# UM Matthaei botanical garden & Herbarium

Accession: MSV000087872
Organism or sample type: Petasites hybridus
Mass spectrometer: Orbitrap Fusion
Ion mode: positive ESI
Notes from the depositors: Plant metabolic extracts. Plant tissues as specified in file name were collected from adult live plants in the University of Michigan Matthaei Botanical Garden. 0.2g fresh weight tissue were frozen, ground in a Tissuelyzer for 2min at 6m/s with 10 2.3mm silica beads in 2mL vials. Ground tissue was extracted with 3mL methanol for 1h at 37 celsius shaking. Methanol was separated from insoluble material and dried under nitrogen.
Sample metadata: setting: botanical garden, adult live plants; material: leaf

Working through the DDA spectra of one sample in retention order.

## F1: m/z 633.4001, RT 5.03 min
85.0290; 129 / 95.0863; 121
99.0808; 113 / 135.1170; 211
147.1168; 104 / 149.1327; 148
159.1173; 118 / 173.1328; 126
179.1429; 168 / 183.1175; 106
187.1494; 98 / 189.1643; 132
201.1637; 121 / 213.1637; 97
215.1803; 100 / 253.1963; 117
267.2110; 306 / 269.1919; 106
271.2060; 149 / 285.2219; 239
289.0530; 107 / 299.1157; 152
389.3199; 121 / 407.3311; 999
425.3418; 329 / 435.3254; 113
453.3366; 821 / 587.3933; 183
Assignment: Composition C36H57O9+; not identified further. (p = 0.99).
Peak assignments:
- 85.0290 C4H5O2+
- 95.0863 C7H11+
- 99.0808 C6H11O+
- 135.1170 C10H15+
- 147.1168 C11H15+
- 149.1327 C11H17+
- 159.1173 C12H15+
- 173.1328 C13H17+
- 179.1429 C12H19O+
- 183.1175 C14H15+
- 187.1494 C14H19+
- 189.1643 C14H21+
- 201.1637 C15H21+
- 213.1637 C16H21+
- 215.1803 C16H23+
- 253.1963 C19H25+
- 267.2110 C20H27+
- 271.2060 C19H27O+
- 285.2219 C20H29O+
- 389.3199 C29H41+
- 407.3311 C29H43O+
- 425.3418 C29H45O2+
- 435.3254 C30H43O2+ (C6H14O7 lost)
- 453.3366 C30H45O3+ (C6H12O6 lost)
- 587.3933 C35H55O7+ (CH2O2 lost)

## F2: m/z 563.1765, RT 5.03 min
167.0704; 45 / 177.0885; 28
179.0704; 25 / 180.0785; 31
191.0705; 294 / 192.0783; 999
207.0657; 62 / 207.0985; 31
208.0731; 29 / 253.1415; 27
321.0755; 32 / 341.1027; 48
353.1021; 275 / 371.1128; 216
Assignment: Ion C27H31O13+, likely [M+H]+ of C27H30O13; structure open. (p = 0.92).
Peak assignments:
- 167.0704 C9H11O3+
- 191.0705 C11H11O3+
- 192.0783 C11H12O3+•
- 207.0657 C11H11O4+
- 341.1027 C19H17O6+
- 353.1021 C20H17O6+
- 371.1128 C20H19O7+ (C7H12O6 lost)

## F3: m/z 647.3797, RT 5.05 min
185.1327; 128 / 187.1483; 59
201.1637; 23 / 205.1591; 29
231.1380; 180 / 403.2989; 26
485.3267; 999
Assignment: Ion C36H55O10+, likely [M+H]+ of C36H54O10; structure open. (p = 0.91).
Peak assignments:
- 185.1327 C14H17+
- 187.1483 C14H19+
- 231.1380 C15H19O2+
- 485.3267 C30H45O5+ (C6H10O5 lost)

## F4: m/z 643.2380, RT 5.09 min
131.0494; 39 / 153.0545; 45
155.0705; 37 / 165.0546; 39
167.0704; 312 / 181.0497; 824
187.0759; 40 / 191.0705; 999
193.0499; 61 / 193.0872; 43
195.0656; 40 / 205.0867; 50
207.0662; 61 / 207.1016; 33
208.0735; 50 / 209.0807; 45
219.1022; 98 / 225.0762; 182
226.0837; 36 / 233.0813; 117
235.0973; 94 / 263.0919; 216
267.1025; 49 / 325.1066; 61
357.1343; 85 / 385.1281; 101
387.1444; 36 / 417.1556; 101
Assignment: [M+H]+, C33H38O13, COc1cc(C(=O)C(CO)Oc2c(OC)cc(C3OCC4C(c5cc(OC)c(O)c(OC)c5)OCC34)cc2OC)cc(OC)c1O, HDPP-syringaresinol [level 2].
Peak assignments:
- 131.0494 C9H7O+
- 153.0545 C8H9O3+
- 155.0705 C8H11O3+
- 165.0546 C9H9O3+
- 167.0704 C9H11O3+
- 181.0497 C9H9O4+
- 187.0759 C12H11O2+
- 191.0705 C11H11O3+
- 193.0499 C10H9O4+
- 193.0872 C11H13O3+
- 195.0656 C10H11O4+
- 205.0867 C12H13O3+
- 207.0662 C11H11O4+
- 207.1016 C12H15O3+
- 209.0807 C11H13O4+
- 219.1022 C13H15O3+
- 225.0762 C11H13O5+
- 233.0813 C13H13O4+
- 235.0973 C13H15O4+
- 263.0919 C14H15O5+
- 267.1025 C17H15O3+
- 325.1066 C19H17O5+
- 357.1343 C20H21O6+
- 385.1281 C21H21O7+
- 417.1556 C22H25O8+

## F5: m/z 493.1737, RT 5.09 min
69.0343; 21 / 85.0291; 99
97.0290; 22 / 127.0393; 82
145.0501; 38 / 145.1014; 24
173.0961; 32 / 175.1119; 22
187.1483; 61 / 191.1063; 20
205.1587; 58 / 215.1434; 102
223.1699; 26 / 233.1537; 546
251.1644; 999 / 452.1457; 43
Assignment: Ion C21H33O11S+, likely [M+H]+ of C21H32O11S; structure open. Likely class: Prenol lipids. (p = 0.95).
Peak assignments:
- 85.0291 C4H5O2+
- 127.0393 C6H7O3+
- 187.1483 C14H19+
- 205.1587 C14H21O+
- 215.1434 C15H19O+
- 233.1537 C15H21O2+
- 251.1644 C15H23O3+

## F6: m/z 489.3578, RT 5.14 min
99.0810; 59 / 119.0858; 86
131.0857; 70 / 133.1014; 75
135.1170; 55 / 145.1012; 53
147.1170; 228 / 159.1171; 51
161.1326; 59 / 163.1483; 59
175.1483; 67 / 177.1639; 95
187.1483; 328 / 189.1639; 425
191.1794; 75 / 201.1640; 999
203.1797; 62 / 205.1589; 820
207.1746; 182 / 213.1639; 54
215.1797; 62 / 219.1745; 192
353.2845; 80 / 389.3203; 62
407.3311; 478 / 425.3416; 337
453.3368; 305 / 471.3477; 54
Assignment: Level 3: C30H48O5 | [M+H]+ | euscaphic acid or isomer | CC1CCC2(C(=O)O)CCC3(C)C(=CCC4C5(C)CC(O)C(O)C(C)(C)C5CCC43C)C2C1(C)O The isomer uncaric acid (CC1CCC2(C(=O)O)CCC3(C)C(=CCC4C5(C)CCC(O)C(C)(C)C5C(O)CC43C)C2C1(C)O) fits about as well. Class: Prenol lipids.
Peak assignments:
- 119.0858 C9H11+
- 131.0857 C10H11+
- 133.1014 C10H13+
- 135.1170 C10H15+
- 145.1012 C11H13+
- 147.1170 C11H15+
- 159.1171 C12H15+
- 161.1326 C12H17+
- 175.1483 C13H19+
- 177.1639 C13H21+
- 187.1483 C14H19+
- 189.1639 C14H21+
- 191.1794 C14H23+
- 201.1640 C15H21+
- 205.1589 C14H21O+
- 207.1746 C14H23O+
- 213.1639 C16H21+
- 219.1745 C15H23O+
- 407.3311 C29H43O+ (CH6O4 lost)
- 425.3416 C29H45O2+ (CH2O2 + H2O lost)
- 453.3368 C30H45O3+ (2 H2O lost)

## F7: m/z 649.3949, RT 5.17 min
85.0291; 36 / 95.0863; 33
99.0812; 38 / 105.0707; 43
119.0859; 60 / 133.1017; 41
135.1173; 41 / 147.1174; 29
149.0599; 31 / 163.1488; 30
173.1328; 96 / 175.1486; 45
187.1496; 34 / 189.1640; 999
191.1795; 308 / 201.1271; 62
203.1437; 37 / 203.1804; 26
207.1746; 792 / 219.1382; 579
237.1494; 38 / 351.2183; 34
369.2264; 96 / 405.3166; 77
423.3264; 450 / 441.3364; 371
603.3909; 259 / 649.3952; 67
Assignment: Ion C36H57O10+, likely [M+H]+ of C36H56O10; structure open. (p = 0.94).
Peak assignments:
- 105.0707 C8H9+
- 119.0859 C9H11+
- 133.1017 C10H13+
- 135.1173 C10H15+
- 173.1328 C13H17+
- 175.1486 C13H19+
- 189.1640 C14H21+
- 191.1795 C14H23+
- 201.1271 C14H17O+
- 207.1746 C14H23O+
- 219.1382 C14H19O2+
- 405.3166 C29H41O+
- 423.3264 C29H43O2+
- 441.3364 C29H45O3+
- 603.3909 C35H55O8+ (CH2O2 lost)
- 649.3952 C36H57O10+ (precursor)

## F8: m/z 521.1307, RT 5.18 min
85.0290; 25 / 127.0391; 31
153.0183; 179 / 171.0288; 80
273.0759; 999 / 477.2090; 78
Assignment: Ion C24H25O13+, likely [M+H]+ of C24H24O13; structure open. Likely class: Flavonoids. (p = 0.96).
Peak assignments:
- 153.0183 C7H5O4+
- 171.0288 C7H7O5+
- 273.0759 C15H13O5+
Chance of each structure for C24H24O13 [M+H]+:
- O=C(O)CC(=O)OCC1OC(Oc2cc(O)c3c(c2)OC(c2ccc(O)cc2)CC3=O)C(O)C(O)C1O: 0.48
- O=C(O)CC(=O)OCC1OC(Oc2ccc(C3CC(=O)c4c(O)cc(O)cc4O3)cc2)C(O)C(O)C1O (in silico): 0.04
- something else: 0.48

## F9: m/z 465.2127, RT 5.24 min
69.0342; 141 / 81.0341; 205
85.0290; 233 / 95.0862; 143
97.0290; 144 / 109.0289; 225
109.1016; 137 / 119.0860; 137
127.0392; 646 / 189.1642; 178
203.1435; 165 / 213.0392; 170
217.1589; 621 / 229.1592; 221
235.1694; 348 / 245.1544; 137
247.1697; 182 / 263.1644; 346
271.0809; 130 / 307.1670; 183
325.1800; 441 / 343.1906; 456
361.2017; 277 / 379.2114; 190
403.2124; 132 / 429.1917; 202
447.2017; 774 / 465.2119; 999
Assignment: Composition C24H33O9+; not identified further. (p = 0.92).
Peak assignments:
- 69.0342 C4H5O+
- 81.0341 C5H5O+
- 85.0290 C4H5O2+
- 95.0862 C7H11+
- 97.0290 C5H5O2+
- 109.0289 C6H5O2+
- 109.1016 C8H13+
- 119.0860 C9H11+
- 127.0392 C6H7O3+
- 189.1642 C14H21+
- 203.1435 C14H19O+
- 213.0392 C9H9O6+
- 217.1589 C15H21O+
- 229.1592 C16H21O+
- 235.1694 C15H23O2+
- 245.1544 C16H21O2+
- 247.1697 C16H23O2+
- 263.1644 C16H23O3+
- 271.0809 C12H15O7+ (C12H18O2 lost)
- 325.1800 C21H25O3+ (C3H8O6 lost)
- 343.1906 C21H27O4+ (C3H6O5 lost)
- 361.2017 C21H29O5+ (C3H4O4 lost)
- 379.2114 C21H31O6+ (C3H2O3 lost)
- 403.2124 C23H31O6+ (CH2O3 lost)
- 429.1917 C24H29O7+ (2 H2O lost)
- 447.2017 C24H31O8+ (H2O lost)
- 465.2119 C24H33O9+ (precursor)

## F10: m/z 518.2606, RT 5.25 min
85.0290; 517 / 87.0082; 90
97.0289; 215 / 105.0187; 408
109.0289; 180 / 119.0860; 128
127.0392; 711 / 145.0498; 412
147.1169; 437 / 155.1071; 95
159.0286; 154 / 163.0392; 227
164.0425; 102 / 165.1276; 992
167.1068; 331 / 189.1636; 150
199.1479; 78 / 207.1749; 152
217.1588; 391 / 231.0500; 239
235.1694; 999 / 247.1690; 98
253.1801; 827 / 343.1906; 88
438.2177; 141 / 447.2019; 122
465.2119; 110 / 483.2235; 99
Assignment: Ion C24H40NO11+, likely [M+NH4]+ of C24H36O11; structure open. (p = 0.98).
Peak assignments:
- 85.0290 C4H5O2+
- 87.0082 C3H3O3+
- 97.0289 C5H5O2+
- 105.0187 C3H5O4+
- 109.0289 C6H5O2+
- 119.0860 C9H11+
- 127.0392 C6H7O3+
- 145.0498 C6H9O4+
- 147.1169 C11H15+
- 155.1071 C9H15O2+
- 159.0286 C6H7O5+
- 163.0392 C9H7O3+
- 165.1276 C11H17O+
- 167.1068 C10H15O2+
- 189.1636 C14H21+
- 199.1479 C15H19+
- 207.1749 C14H23O+
- 217.1588 C15H21O+
- 231.0500 C9H11O7+
- 235.1694 C15H23O2+
- 247.1690 C16H23O2+
- 253.1801 C15H25O3+
- 343.1906 C21H27O4+ (C3H13NO7 lost)
- 447.2019 C24H31O8+ (H9NO3 lost)
- 465.2119 C24H33O9+ (2 H2O + NH3 lost)
- 483.2235 C24H35O10+ (H2O + NH3 lost)

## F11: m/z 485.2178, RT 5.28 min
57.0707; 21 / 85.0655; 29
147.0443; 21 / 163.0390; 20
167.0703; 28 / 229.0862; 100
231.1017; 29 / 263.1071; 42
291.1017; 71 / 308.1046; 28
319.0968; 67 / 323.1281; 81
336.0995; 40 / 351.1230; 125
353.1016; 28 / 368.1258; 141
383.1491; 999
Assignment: Composition C27H33O8+; not identified further. (p = 0.94).
Peak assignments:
- 229.0862 C14H13O3+
- 263.1071 C18H15O2+
- 291.1017 C19H15O3+ (C8H18O5 lost)
- 323.1281 C20H19O4+ (C7H14O4 lost)
- 351.1230 C21H19O5+ (C6H14O3 lost)
- 368.1258 C21H20O6+•
- 383.1491 C22H23O6+ (C5H10O2 lost)

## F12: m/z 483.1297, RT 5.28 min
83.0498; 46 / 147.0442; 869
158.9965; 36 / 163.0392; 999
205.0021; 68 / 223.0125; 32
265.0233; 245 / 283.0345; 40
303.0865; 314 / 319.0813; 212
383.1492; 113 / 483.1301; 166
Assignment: Composition C25H23O10+; not identified further. (p = 1.00).
Peak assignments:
- 83.0498 C5H7O+
- 147.0442 C9H7O2+
- 163.0392 C9H7O3+
- 303.0865 C16H15O6+ (C9H8O4 lost)
- 319.0813 C16H15O7+ (C9H8O3 lost)
- 383.1492 C22H23O6+ (C3O4 lost)
- 483.1301 C25H23O10+ (precursor)

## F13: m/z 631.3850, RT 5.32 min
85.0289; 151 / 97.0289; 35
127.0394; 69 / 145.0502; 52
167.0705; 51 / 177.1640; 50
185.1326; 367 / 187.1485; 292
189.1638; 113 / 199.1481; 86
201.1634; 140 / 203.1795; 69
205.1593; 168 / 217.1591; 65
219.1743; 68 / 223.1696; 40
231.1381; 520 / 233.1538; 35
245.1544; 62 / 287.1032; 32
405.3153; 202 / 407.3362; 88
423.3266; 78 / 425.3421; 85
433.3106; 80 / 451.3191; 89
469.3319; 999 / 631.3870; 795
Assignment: Composition C36H55O9+; not identified further. Likely class: Prenol lipids. (p = 0.98).
Peak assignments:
- 85.0289 C4H5O2+
- 127.0394 C6H7O3+
- 145.0502 C6H9O4+
- 167.0705 C9H11O3+
- 177.1640 C13H21+
- 185.1326 C14H17+
- 187.1485 C14H19+
- 189.1638 C14H21+
- 199.1481 C15H19+
- 201.1634 C15H21+
- 203.1795 C15H23+
- 205.1593 C14H21O+
- 217.1591 C15H21O+
- 219.1743 C15H23O+
- 223.1696 C14H23O2+
- 231.1381 C15H19O2+
- 245.1544 C16H21O2+
- 405.3153 C29H41O+
- 407.3362 C22H47O6+
- 423.3266 C29H43O2+
- 425.3421 C29H45O2+
- 433.3106 C30H41O2+ (C6H14O7 lost)
- 469.3319 C30H45O4+ (C6H10O5 lost)
- 631.3870 C36H55O9+ (precursor)

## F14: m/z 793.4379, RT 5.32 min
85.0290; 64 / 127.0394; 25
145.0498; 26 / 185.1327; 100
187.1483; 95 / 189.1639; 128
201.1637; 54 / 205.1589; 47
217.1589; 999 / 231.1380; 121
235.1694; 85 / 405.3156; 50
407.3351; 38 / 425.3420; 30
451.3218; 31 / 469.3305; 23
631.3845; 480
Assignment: Composition C42H65O14+; not identified further. Likely class: Prenol lipids. (p = 0.97).
Peak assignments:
- 85.0290 C4H5O2+
- 185.1327 C14H17+
- 187.1483 C14H19+
- 189.1639 C14H21+
- 201.1637 C15H21+
- 205.1589 C14H21O+
- 217.1589 C15H21O+
- 231.1380 C15H19O2+
- 235.1694 C15H23O2+
- 405.3156 C29H41O+
- 631.3845 C36H55O9+ (C6H10O5 lost)

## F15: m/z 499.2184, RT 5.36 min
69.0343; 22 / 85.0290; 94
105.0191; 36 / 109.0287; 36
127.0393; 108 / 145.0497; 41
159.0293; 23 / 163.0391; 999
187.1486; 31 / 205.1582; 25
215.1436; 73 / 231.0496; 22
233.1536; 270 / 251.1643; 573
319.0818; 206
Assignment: Composition C24H35O11+; not identified further. Likely class: Prenol lipids. (p = 0.91).
Peak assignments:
- 85.0290 C4H5O2+
- 127.0393 C6H7O3+
- 145.0497 C6H9O4+
- 163.0391 C9H7O3+
- 215.1436 C15H19O+
- 233.1536 C15H21O2+
- 251.1643 C15H23O3+

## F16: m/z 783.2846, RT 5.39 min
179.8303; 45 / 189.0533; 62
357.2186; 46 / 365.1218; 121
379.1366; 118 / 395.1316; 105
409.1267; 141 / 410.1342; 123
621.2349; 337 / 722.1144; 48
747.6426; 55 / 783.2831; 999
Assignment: Ion C38H48NaO16+, likely [M+Na]+ of C38H48O16; structure open. (p = 0.96).
Peak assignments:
- 189.0533 C9H10NaO3+
- 357.2186 C24H30NaO+
- 365.1218 C16H22NaO8+
- 379.1366 C17H24NaO8+
- 395.1316 C17H24NaO9+
- 409.1267 C21H22NaO7+
- 410.1342 C21H23NaO7+•
- 621.2349 C34H37O11+ (C4H11NaO5 lost)
- 783.2831 C38H48NaO16+ (precursor)
Chance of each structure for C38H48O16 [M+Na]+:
- COc1cc(C2OCC3C(c4cc(OC)c(OC(C)C(O)c5cc(OC)c(OC6OC(CO)C(O)C(O)C6O)c(OC)c5)c(OC)c4)OCC23)ccc1O (in silico): 0.06
- COc1cc(C2OCC3C(c4cc(OC)c(OC(CO)C(OC)c5ccc(OC6OC(CO)C(O)C(O)C6O)c(OC)c5)c(OC)c4)OCC23)ccc1O (in silico): 0.06
- COc1cc(C(OC)C(CO)Oc2c(OC)cc(C3Oc4c(OC)cc(C=CCO)cc4C3CO)cc2OC)ccc1OC1OC(CO)C(O)C(O)C1O (in silico): 0.04
- something else: 0.84

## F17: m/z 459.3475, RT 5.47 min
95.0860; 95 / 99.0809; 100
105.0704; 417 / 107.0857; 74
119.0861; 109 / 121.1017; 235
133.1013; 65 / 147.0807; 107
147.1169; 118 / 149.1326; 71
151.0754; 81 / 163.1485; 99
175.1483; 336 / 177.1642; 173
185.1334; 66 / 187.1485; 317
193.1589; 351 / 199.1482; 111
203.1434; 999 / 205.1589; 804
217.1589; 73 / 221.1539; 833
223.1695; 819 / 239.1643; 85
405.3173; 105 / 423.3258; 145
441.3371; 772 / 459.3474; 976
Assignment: Composition C29H47O4+; not identified further. (p = 1.00).
Peak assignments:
- 95.0860 C7H11+
- 99.0809 C6H11O+
- 105.0704 C8H9+
- 107.0857 C8H11+
- 119.0861 C9H11+
- 121.1017 C9H13+
- 133.1013 C10H13+
- 147.0807 C10H11O+
- 147.1169 C11H15+
- 149.1326 C11H17+
- 151.0754 C9H11O2+
- 163.1485 C12H19+
- 175.1483 C13H19+
- 177.1642 C13H21+
- 185.1334 C14H17+
- 187.1485 C14H19+
- 193.1589 C13H21O+
- 199.1482 C15H19+
- 203.1434 C14H19O+
- 205.1589 C14H21O+
- 217.1589 C15H21O+
- 221.1539 C14H21O2+
- 223.1695 C14H23O2+
- 239.1643 C14H23O3+
- 405.3173 C29H41O+ (3 H2O lost)
- 423.3258 C29H43O2+ (2 H2O lost)
- 441.3371 C29H45O3+ (H2O lost)
- 459.3474 C29H47O4+ (precursor)

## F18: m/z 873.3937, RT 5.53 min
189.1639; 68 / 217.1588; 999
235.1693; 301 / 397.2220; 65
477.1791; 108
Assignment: Not annotated.

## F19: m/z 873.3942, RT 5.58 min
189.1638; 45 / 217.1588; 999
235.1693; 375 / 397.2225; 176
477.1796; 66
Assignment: Unassigned.

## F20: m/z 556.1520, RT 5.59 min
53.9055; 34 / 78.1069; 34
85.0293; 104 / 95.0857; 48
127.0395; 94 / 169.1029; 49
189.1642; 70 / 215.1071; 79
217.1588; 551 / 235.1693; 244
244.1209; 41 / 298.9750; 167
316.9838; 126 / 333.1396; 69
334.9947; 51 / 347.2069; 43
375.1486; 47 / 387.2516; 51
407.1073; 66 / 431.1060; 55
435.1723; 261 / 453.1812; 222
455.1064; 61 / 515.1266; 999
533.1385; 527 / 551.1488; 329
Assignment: Unknown.

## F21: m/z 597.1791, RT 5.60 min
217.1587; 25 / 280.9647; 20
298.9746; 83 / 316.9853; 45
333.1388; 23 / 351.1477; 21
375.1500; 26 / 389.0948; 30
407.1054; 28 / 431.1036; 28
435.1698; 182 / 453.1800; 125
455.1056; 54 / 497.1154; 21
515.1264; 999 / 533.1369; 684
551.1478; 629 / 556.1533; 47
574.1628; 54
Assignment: No confident match or formula.

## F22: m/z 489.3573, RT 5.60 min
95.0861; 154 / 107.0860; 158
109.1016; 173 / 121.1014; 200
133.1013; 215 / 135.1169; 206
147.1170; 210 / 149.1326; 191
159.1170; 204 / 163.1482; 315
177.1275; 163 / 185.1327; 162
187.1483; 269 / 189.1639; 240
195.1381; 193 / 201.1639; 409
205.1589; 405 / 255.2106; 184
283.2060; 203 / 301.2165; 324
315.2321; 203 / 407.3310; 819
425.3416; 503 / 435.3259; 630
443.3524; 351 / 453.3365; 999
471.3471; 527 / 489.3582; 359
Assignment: Composition C30H49O5+; not identified further. Likely class: Prenol lipids. (p = 1.00).
Peak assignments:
- 95.0861 C7H11+
- 107.0860 C8H11+
- 109.1016 C8H13+
- 121.1014 C9H13+
- 133.1013 C10H13+
- 135.1169 C10H15+
- 147.1170 C11H15+
- 149.1326 C11H17+
- 159.1170 C12H15+
- 163.1482 C12H19+
- 177.1275 C12H17O+
- 185.1327 C14H17+
- 187.1483 C14H19+
- 189.1639 C14H21+
- 195.1381 C12H19O2+
- 201.1639 C15H21+
- 205.1589 C14H21O+
- 255.2106 C19H27+
- 283.2060 C20H27O+
- 301.2165 C20H29O2+ (C10H20O3 lost)
- 315.2321 C21H31O2+ (C9H18O3 lost)
- 407.3310 C29H43O+ (CH6O4 lost)
- 425.3416 C29H45O2+ (CH2O2 + H2O lost)
- 435.3259 C30H43O2+ (3 H2O lost)
- 443.3524 C29H47O3+ (CH2O2 lost)
- 453.3365 C30H45O3+ (2 H2O lost)
- 471.3471 C30H47O4+ (H2O lost)
- 489.3582 C30H49O5+ (precursor)
